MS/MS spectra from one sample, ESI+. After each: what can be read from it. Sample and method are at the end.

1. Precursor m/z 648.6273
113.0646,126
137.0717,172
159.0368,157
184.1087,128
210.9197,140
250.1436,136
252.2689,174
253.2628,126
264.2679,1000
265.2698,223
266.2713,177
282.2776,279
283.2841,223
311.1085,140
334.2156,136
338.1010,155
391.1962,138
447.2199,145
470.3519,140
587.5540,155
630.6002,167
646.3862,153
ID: Head-group and chain ions give ceramide: Cer 18:1;O2/24:1, C42H81NO3, [M+H]+. Elutes at 612 s.
Assigned peaks: 282.2776 = C18H36NO+; 264.2679 = C18H34N+; 252.2689 = C17H34N+

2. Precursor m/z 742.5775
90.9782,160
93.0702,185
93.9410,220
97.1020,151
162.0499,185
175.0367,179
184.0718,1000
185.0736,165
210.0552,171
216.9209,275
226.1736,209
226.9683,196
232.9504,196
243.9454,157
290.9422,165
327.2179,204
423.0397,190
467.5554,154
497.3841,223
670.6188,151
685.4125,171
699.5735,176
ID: Lipid: PC O-34:3 (C42H80NO7P, [M+H]+). Only the total of carbons and double bonds is known. Elutes at 779 s.
Assigned peaks: 210.0552 = C13H8NO2+; 175.0367 = C3H12O6P+; 97.1020 = C7H13+; 93.0702 = C7H9+

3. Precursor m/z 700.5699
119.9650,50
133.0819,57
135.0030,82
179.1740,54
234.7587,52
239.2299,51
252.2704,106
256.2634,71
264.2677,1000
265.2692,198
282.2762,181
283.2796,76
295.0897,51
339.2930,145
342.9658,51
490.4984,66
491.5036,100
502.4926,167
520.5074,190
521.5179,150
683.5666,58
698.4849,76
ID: Lipid: HexCer 18:1;O2/16:0 (C40H77NO8, [M+H]+). Double-bond positions are not determined. Elutes at 650 s.
Assigned peaks: 520.5074 = C34H66NO2+ loss of C6H12O6; 490.4984 = C33H64NO+; 339.2930 = C24H37N+•; 264.2677 = C18H34N+; 256.2634 = C16H34NO+

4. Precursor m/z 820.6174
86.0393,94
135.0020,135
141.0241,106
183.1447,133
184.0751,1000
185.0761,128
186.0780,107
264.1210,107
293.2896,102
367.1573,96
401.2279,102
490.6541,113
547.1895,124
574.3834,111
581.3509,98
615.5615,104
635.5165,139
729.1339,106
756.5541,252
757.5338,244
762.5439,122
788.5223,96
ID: Level 3: PC O-40:6 | C48H86NO7P | [M+H]+. Elutes at 492 s.
Assigned peaks: 762.5439 = C44H77NO7P+ loss of C4H10; 635.5165 = C39H72O4P+ loss of C9H15NO3; 574.3834 = C30H57NO7P+

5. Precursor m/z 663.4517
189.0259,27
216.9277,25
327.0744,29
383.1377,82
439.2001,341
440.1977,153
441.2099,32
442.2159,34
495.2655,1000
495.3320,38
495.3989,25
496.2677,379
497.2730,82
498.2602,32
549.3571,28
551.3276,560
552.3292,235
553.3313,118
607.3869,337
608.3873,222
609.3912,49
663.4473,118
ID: Tris(2,4-di-tert-butylphenyl)phosphate, C42H63O4P, [M+H]+, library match (level 2). SMILES c1cc(OP(=O)(Oc2ccc(C(C)(C)C)cc2C(C)(C)C)Oc2ccc(C(C)(C)C)cc2C(C)(C)C)c(C(C)(C)C)cc1C(C)(C)C Regioisomers cannot be ruled out by MS2. Elutes at 756 s.
Assigned peaks: 663.4473 = precursor; 607.3869 = C38H56O4P+ loss of C4H8; 551.3276 = C34H48O4P+ loss of C8H16; 495.2655 = C30H40O4P+ loss of C12H24; 439.2001 = C26H32O4P+

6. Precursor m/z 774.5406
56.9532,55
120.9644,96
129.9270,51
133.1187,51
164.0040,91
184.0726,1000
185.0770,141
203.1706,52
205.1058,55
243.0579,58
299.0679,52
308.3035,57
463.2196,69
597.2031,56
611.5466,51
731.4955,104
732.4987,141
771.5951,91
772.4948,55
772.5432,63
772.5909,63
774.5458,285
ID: Best ion formula, uncertain: C45H77NO7P+. Confidence 0.81. Elutes at 615 s.
Assigned peaks: 732.4987 = C42H71NO7P+ loss of C3H6; 731.4955 = C43H72O7P+ loss of C2H5N; 299.0679 = C13H16O6P+

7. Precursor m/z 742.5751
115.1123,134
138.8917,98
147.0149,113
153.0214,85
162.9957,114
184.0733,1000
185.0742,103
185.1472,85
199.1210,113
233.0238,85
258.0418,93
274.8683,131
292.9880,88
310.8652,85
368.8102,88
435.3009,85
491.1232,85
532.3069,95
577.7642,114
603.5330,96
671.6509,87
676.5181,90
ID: [M+H]+ of PC O-34:3, C42H80NO7P (rule-based lipid annotation). Only the total of carbons and double bonds is known. Elutes at 673 s.
Assigned peaks: 603.5330 = C39H71O4+ loss of C3H10NO3P; 115.1123 = C7H15O+

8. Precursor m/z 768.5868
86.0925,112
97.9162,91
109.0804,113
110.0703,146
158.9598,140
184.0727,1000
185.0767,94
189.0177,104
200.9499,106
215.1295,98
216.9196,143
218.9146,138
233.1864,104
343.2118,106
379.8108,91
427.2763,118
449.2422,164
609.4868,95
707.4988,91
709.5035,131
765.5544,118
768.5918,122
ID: Level 3: PC O-36:4 | C44H82NO7P | [M+H]+. Elutes at 773 s.
Assigned peaks: 768.5918 = precursor; 609.4868 = C33H70O7P+ loss of C11H13N

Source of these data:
Species: Homo sapiens
Acquired on: maXis
Material: sputum
Method: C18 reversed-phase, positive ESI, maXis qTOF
Project: Cross Sectional CF Sputum Samples
Tags: cystic fibrosis, sputum
